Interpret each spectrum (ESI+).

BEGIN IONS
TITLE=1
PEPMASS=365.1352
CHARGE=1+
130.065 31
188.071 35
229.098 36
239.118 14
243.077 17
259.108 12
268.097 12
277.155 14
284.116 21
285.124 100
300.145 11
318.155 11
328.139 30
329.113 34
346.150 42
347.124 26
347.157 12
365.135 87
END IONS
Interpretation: Peaks explained: 347.124 C17H19N2O6+, 329.113 C17H17N2O5+, 285.124 C16H17N2O3+, 229.098 C13H13N2O2+, 188.071 C11H10NO2+, 130.065 C9H8N+. C17H21N2O7+; most likely C17H20N2O7 as [M+H]+. No structure assigned. RT = 1.6 min

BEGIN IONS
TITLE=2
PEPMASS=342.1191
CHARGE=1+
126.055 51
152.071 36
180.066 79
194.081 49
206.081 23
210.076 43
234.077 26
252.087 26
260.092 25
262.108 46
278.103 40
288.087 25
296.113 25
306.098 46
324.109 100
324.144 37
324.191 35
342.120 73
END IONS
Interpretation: Main product ions: 324.109 C15H18NO7+, 306.098 C15H16NO6+, 262.108 C14H16NO4+, 210.076 C10H12NO4+, 194.081 C10H12NO3+, 180.066 C9H10NO3+. C15H20NO8+; most likely C15H19NO8 as [M+H]+. No structure assigned. RT = 1.5 min

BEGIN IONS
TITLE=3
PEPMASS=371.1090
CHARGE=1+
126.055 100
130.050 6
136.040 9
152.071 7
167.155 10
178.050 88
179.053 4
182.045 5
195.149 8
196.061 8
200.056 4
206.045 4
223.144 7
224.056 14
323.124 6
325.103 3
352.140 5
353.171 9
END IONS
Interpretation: Fragment formulas: 224.056 C10H10NO5+, 178.050 C9H8NO3+. C15H19N2O9+; most likely C15H18N2O9 as [M+H]+. No structure assigned. RT = 1.5 min

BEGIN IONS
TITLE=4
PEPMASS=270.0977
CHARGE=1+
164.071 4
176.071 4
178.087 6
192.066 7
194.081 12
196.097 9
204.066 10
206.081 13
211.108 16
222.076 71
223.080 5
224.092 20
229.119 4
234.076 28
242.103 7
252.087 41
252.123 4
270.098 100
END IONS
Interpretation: Main product ions: 252.087 C12H14NO5+, 234.076 C12H12NO4+, 224.092 C11H14NO4+, 222.076 C11H12NO4+. The ion is C12H16NO6+. RT = 1.4 min

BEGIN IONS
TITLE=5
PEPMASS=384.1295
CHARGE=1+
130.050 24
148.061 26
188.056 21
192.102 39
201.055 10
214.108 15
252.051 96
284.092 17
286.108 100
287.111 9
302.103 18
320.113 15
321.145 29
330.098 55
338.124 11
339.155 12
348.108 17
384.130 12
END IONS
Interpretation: Fragment formulas: 330.098 C17H16NO6+, 286.108 C16H16NO4+, 252.051 C11H10NO6+. C17H22NO9+; most likely C17H21NO9 as [M+H]+. No structure assigned. RT = 1.5 min

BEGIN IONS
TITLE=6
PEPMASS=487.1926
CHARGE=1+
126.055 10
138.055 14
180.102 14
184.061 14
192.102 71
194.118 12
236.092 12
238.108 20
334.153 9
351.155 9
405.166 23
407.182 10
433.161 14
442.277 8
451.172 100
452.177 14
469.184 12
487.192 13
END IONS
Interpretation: Fragment formulas: 451.172 C21H27N2O9+, 192.102 C11H14NO2+. Formula only (level 4): ion C21H31N2O11+; adduct uncertain. RT = 1.5 min

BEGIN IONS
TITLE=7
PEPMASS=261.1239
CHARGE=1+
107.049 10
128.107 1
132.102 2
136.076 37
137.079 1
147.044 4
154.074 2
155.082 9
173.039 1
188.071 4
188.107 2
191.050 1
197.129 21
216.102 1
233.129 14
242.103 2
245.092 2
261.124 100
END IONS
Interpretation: Fragment formulas: 233.129 C13H17N2O2+, 136.076 C8H10NO+. The ion is C14H17N2O3+. Likely class: Carboxylic acids and derivatives. RT = 1.4 min

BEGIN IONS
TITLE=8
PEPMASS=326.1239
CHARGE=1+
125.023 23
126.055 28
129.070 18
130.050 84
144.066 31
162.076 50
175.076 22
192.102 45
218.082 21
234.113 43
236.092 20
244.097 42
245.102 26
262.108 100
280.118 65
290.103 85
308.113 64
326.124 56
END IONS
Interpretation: Peaks explained: 290.103 C15H16NO5+, 280.118 C14H18NO5+, 262.108 C14H16NO4+, 130.050 C5H8NO3+. C15H20NO7+; most likely C15H19NO7 as [M+H]+. No structure assigned. RT = 1.5 min

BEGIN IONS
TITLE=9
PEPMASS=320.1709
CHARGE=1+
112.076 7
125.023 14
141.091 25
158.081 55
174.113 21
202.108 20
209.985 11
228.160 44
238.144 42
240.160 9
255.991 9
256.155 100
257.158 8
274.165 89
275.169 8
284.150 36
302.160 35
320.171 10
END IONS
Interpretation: Assigned ions: 284.150 C14H22NO5+, 274.165 C13H24NO5+, 256.155 C13H22NO4+, 238.144 C13H20NO3+, 228.160 C12H22NO3+, 158.081 C7H12NO3+. C14H26NO7+; most likely C14H25NO7 as [M+H]+. No structure assigned. RT = 1.5 min

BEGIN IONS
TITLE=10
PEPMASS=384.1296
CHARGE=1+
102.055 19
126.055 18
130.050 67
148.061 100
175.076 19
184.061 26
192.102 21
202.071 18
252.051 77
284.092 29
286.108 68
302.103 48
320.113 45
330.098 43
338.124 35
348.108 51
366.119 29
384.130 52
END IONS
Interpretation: Main product ions: 286.108 C16H16NO4+, 252.051 C11H10NO6+, 148.061 C5H10NO4+. C17H22NO9+; most likely C17H21NO9 as [M+H]+. No structure assigned. RT = 1.6 min

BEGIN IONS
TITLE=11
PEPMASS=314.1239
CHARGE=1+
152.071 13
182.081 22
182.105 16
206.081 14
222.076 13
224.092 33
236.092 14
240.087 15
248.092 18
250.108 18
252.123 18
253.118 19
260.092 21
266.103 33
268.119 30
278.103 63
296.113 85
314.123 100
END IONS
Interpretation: Peaks explained: 296.113 C14H18NO6+, 278.103 C14H16NO5+, 268.119 C13H18NO5+, 266.103 C13H16NO5+, 224.092 C11H14NO4+, 182.081 C9H12NO3+. The ion is C14H20NO7+. RT = 1.4 min

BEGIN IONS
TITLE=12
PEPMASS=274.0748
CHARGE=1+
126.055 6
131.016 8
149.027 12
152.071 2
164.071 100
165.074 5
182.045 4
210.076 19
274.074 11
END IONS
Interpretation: C11H16NO5S+; most likely C11H15NO5S as [M+H]+. No structure assigned. RT = 1.4 min

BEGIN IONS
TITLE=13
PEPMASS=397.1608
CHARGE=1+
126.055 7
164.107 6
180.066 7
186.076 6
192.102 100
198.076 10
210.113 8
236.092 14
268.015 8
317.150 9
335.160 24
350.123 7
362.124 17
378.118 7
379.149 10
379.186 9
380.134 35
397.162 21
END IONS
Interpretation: The ion is C18H25N2O8+. RT = 1.6 min

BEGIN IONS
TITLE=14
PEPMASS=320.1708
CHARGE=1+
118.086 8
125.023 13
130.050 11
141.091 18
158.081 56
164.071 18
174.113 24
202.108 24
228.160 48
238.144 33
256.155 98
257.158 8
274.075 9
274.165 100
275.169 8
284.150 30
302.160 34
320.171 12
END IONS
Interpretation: Peaks explained: 274.165 C13H24NO5+, 256.155 C13H22NO4+. C14H26NO7+; most likely C14H25NO7 as [M+H]+. No structure assigned. RT = 1.4 min

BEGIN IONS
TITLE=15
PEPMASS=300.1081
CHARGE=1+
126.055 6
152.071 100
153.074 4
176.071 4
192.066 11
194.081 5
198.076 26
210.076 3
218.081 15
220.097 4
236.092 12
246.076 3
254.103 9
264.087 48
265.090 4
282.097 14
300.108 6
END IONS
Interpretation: Peaks explained: 264.087 C13H14NO5+, 198.076 C9H12NO4+, 152.071 C8H10NO2+. C13H18NO7+; most likely C13H17NO7 as [M+H]+. No structure assigned. RT = 1.5 min

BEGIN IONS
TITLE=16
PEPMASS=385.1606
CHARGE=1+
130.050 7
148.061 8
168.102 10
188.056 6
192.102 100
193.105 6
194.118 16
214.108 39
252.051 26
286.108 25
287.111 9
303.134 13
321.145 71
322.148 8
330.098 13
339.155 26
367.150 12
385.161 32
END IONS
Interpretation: Fragments: 339.155 C16H23N2O6+, 321.145 C16H21N2O5+, 214.108 C10H16NO4+, 192.102 C11H14NO2+. C17H25N2O8+; most likely C17H24N2O8 as [M+H]+. No structure assigned. RT = 1.4 min

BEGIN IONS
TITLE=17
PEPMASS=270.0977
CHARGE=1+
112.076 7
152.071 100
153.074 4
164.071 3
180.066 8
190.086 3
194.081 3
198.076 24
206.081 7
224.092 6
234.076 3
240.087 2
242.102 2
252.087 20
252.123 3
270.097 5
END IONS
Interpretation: Main product ions: 252.087 C12H14NO5+, 198.076 C9H12NO4+, 152.071 C8H10NO2+. C12H16NO6+; most likely C12H15NO6 as [M+H]+. No structure assigned. RT = 1.5 min

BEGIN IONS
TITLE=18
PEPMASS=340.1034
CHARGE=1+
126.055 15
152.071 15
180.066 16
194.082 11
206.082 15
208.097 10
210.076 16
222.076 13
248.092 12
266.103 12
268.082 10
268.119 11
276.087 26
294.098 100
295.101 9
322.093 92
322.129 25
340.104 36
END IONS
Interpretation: Main product ions: 322.093 C15H16NO7+, 294.098 C14H16NO6+, 276.087 C14H14NO5+, 210.076 C10H12NO4+. C15H18NO8+; most likely C15H17NO8 as [M+H]+. No structure assigned. RT = 1.4 min

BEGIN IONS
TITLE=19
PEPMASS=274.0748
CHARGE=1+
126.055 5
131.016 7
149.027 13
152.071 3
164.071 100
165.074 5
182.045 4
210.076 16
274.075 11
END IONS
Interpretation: Fragments: 210.076 C10H12NO4+, 164.071 C9H10NO2+, 149.027 C5H9O3S+, 131.016 C5H7O2S+. C11H16NO5S+; most likely C11H15NO5S as [M+H]+. No structure assigned. Likely class: Carboxylic acids and derivatives. RT = 1.5 min

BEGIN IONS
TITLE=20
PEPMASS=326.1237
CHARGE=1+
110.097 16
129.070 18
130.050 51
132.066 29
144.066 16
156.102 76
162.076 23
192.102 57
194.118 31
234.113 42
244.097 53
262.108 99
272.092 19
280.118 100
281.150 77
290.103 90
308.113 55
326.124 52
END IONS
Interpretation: The ion is C15H20NO7+. RT = 1.4 min

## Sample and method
Source: Herbiconiux sp. YR403
Mass spectrometer: Q Exactive
Preparation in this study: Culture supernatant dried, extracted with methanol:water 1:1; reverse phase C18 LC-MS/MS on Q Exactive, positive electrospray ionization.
This injection: material: culture supernatant; extract: methanol-water (1:1); medium: R2A; strain: Herbiconiux sp. YR403; method: C18 reverse phase, positive mode, Q Exactive
Data set: Populus trees 153 microbial isolates
